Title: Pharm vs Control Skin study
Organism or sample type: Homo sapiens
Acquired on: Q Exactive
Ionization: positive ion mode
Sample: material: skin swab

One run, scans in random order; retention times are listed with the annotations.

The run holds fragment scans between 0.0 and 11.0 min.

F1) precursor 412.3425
[306.280,100] C20H36NO+
[308.295,18] C20H38NO+
[131.082,10]
[369.350,9]
[150.113,9] C6H16NO3+
[329.870,7]
[193.903,7]
[289.206,7]
[304.253,7]
[72.877,6]
[59.050,5] C3H7O+
ID: The ion is C24H46NO4+. (p = 0.95). Elutes at 5.8 min.

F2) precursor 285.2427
[211.206,100]
[95.086,94] C7H11+
[81.070,63] C6H9+
[109.101,51] C8H13+
[203.180,50]
[69.070,40] C5H9+
[221.190,31]
[67.055,30] C5H7+
[97.101,29] C7H13+
[123.117,27] C9H15+
[147.117,27] C11H15+
[83.086,26] C6H11+
[133.102,22] C10H13+
[121.101,21] C9H13+
[239.201,18]
[71.050,17] C4H7O+
[111.117,16] C8H15+
[137.133,15] C10H17+
[119.086,15] C9H11+
[55.055,13] C4H7+
[193.196,11]
[107.086,10] C8H11+
[93.070,10] C7H9+
[57.070,10] C4H9+
[137.096,9]
[161.133,9]
[123.080,8]
[101.060,7]
ID: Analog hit: FA 18:2;O | [M+H]+ | delta -12.0000 | -C. Likely C17H32O3, observed as [M+H]+. The link is tentative. Elutes at 5.2 min.

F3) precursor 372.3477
[134.118,100] C6H16NO2+
[116.107,72] C6H14NO+
[354.337,52] C22H44NO2+ loss of H2O
[98.097,39] C6H12N+
[372.346,9] C22H46NO3+ precursor
[297.279,6] C19H37O2+ loss of C3H9NO
[85.102,5] C6H13+
[130.020,4]
[145.968,4]
ID: Ion C22H46NO3+, likely [M+H]+ of C22H45NO3; structure open. Likely class: Fatty Acyls. (p = 0.99). Elutes at 6.4 min.
Possible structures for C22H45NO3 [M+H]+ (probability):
  N,N-bis(2-hydroxypropyl)hexadecanamide, CCCCCCCCCCCCCCCC(=O)N(CC(C)O)CC(C)O: 0.47
  not listed: 0.53

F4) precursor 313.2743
[313.274,100] C19H37O3+ precursor
[57.070,62] C4H9+
[295.227,48]
[71.086,48] C5H11+
[95.086,41] C7H11+
[277.217,38]
[109.101,37] C8H13+
[81.070,33] C6H9+
[268.264,27]
[85.102,25] C6H13+
[83.086,24] C6H11+
[57.034,21] C3H5O+
[69.070,18] C5H9+
[97.102,17] C7H13+
[107.086,14] C8H11+
[55.055,14] C4H7+
[119.086,12] C9H11+
[67.055,10] C5H7+
[93.070,10] C7H9+
[123.117,10] C9H15+
[151.112,10] C10H15O+
[121.101,8] C9H13+
[133.101,8] C10H13+
[71.050,6] C4H7O+
[113.096,6] C7H13O+
[257.248,6] C16H33O2+ loss of C3H4O
[137.096,6] C9H13O+
[127.075,6] C7H11O2+
ID: The ion is C19H37O3+. (p = 1.00). Elutes at 5.1 min.

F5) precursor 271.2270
[71.086,100] C5H11+
[271.228,90] C16H31O3+ precursor
[99.081,80] C6H11O+
[97.102,64] C7H13+
[95.086,60] C7H11+
[69.070,55] C5H9+
[217.195,53] C16H25+ loss of 3 H2O
[81.070,53] C6H9+
[83.086,51] C6H11+
[109.102,39] C8H13+
[121.101,37] C9H13+
[111.117,31] C8H15+
[93.070,29] C7H9+
[133.101,29] C10H13+
[67.055,28] C5H7+
[135.117,26] C10H15+
[123.117,24] C9H15+
[85.065,22] C5H9O+
[57.070,22] C4H9+
[55.055,19] C4H7+
[235.206,18] C16H27O+ loss of 2 H2O
[161.133,17]
[137.133,17] C10H17+
[97.065,16] C6H9O+
[119.086,15] C9H11+
[151.149,14] C11H19+
[253.217,14] C16H29O2+ loss of H2O
[147.116,14] C11H15+
ID: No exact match. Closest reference: 8-hydroxy-8-(3-octyloxiran-2-yl)octanoic acid, CCCCCCCCC1OC1C(O)CCCCCCC(=O)O ([M+H-H2O]+ 297.2424), shifted by -26.0157 (-C2H2). That gives C16H31O3+. The scaffold is a hypothesis. Elutes at 5.4 min.

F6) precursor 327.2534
[281.211,100] C17H29O3+ loss of C2H6O
[263.201,59] C17H27O2+ loss of C2H8O2
[81.070,24] C6H9+
[71.086,20] C5H11+
[151.112,18] C10H15O+
[95.086,17] C7H11+
[309.243,13] C19H33O3+ loss of H2O
[69.070,13] C5H9+
[83.086,13] C6H11+
[99.081,13]
[67.055,12] C5H7+
[109.101,12] C8H13+
[97.101,11] C7H13+
[245.228,10] C18H29+ loss of CH6O4
[137.097,10] C9H13O+
[133.101,10] C10H13+
[57.070,9] C4H9+
[105.070,8] C8H9+
[119.085,8] C9H11+
[107.086,8] C8H11+
[79.055,7] C6H7+
[93.070,7] C7H9+
[121.102,7] C9H13+
[263.231,7]
[263.237,6] C18H31O+ loss of CH2O2 + H2O
[55.055,6] C4H7+
[123.081,5]
[97.066,5]
ID: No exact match. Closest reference: Acaranoic acid, CCCCCCCCCCC1CC(C(=O)O)C(C)C(=O)O1 ([M+H]+ 299.2217), shifted by +28.0313 (+C2H4). That gives C19H34O4 ([M+H]+). The link is tentative. Elutes at 5.8 min.
